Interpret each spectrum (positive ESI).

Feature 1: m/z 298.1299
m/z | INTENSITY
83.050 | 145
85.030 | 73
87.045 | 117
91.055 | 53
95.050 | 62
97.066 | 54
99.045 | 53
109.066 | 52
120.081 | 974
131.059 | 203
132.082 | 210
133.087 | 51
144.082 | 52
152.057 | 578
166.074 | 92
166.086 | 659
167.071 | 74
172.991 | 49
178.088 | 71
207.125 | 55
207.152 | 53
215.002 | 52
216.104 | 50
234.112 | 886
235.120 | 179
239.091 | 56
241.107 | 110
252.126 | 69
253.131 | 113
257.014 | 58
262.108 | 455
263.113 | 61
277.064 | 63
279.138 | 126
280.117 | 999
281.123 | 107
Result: Ion C14H20NO6+, likely [M+H]+ of C14H19NO6; structure open. tR 0.7 min.
Peaks:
87.045 = C4H7O2+
109.066 = C7H9O+
120.081 = C8H10N+
166.086 = C9H12NO2+
167.071 = C9H11O3+
234.112 = C13H16NO3+
235.120 = C13H17NO3+•
239.091 = C12H15O5+
241.107 = C12H17O5+
253.131 = C13H19NO4+•
262.108 = C14H16NO4+
280.117 = C14H18NO5+
Possible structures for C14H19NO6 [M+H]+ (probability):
O=C(O)C(Cc1ccccc1)NCC1(O)OCC(O)C1O, p=30%
O=C(O)C(Cc1ccccc1)NCC(=O)C(O)C(O)CO, p=12%
something else, p=58%

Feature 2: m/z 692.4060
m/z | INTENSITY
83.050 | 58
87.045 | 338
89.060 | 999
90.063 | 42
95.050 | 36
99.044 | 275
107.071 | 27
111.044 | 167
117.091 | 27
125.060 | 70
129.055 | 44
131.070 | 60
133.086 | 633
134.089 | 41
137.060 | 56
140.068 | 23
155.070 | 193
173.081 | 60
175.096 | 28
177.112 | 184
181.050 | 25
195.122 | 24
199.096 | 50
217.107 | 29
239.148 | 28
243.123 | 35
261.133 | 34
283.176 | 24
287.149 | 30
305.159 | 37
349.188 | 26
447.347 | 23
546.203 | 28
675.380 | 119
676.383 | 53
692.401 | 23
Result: Ion C30H62NO16+, likely [M+NH4]+ of C30H58O16; structure open. tR 2.6 min.
Peaks:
83.050 = C5H7O+
87.045 = C4H7O2+
89.060 = C4H9O2+
99.044 = C5H7O2+
111.044 = C6H7O2+
125.060 = C7H9O2+
129.055 = C6H9O3+
131.070 = C6H11O3+
133.086 = C6H13O3+
137.060 = C8H9O2+
155.070 = C8H11O3+
173.081 = C8H13O4+
177.112 = C8H17O4+
199.096 = C10H15O4+
675.380 = C30H59O16+
692.401 = precursor

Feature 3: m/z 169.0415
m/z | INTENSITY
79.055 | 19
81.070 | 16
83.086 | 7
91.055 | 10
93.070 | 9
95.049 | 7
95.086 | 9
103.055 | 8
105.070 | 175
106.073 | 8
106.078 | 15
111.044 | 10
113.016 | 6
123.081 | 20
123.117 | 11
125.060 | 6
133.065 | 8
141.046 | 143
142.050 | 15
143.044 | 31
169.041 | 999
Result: Ion C9H10ClO+, likely [M+H]+ of C9H9ClO; structure open. tR 3.3 min.
Peaks:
79.055 = C6H7+
81.070 = C6H9+
91.055 = C7H7+
93.070 = C7H9+
95.049 = C6H7O+
103.055 = C8H7+
105.070 = C8H9+
133.065 = C9H9O+
141.046 = C8H10Cl+
169.041 = precursor

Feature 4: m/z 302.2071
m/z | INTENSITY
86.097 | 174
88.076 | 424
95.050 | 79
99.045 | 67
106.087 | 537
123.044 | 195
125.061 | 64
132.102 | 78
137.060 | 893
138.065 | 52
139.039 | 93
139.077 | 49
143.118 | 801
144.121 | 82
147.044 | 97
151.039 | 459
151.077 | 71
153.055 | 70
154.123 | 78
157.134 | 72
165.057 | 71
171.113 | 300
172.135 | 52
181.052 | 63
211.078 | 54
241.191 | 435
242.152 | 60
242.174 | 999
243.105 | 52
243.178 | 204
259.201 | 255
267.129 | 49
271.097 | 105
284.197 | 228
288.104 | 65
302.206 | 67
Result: Ion C14H28N3O4+, likely [M+H]+ of C14H27N3O4; structure open. tR 1.8 min.
Peaks:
86.097 = C5H12N+
88.076 = C4H10NO+
95.050 = C6H7O+
99.045 = C5H7O2+
106.087 = C4H12NO2+
123.044 = C7H7O2+
132.102 = C6H14NO2+
137.060 = C8H9O2+
139.039 = C7H7O3+
143.118 = C7H15N2O+
147.044 = C9H7O2+
151.039 = C8H7O3+
153.055 = C8H9O3+
154.123 = C9H16NO+
157.134 = C8H17N2O+
171.113 = C8H15N2O2+
241.191 = C13H25N2O2+
242.174 = C13H24NO3+
259.201 = C13H27N2O3+
284.197 = C14H26N3O3+
302.206 = precursor

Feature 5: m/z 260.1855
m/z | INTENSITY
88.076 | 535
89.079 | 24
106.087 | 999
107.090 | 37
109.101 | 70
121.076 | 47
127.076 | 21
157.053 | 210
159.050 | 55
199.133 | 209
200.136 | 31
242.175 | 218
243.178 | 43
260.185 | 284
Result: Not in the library, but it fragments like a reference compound (O=C(CCCCCCCCCO)N(CCO)CCO) offset by -16.0313 = -CH4. Likely C13H25NO4, observed as [M+H]+. Treat the relationship as a lead only. tR 2.3 min.
Peaks:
88.076 = C4H10NO+
106.087 = C4H12NO2+
199.133 = C11H19O3+
242.175 = C13H24NO3+
260.185 = precursor

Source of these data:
Listed for the study as a whole: Homo sapiens, environmental samples
MS platform: Orbitrap (Q-Exactive)
Study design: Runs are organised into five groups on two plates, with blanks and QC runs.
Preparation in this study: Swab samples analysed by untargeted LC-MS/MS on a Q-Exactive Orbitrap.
This injection: material: swab
MassIVE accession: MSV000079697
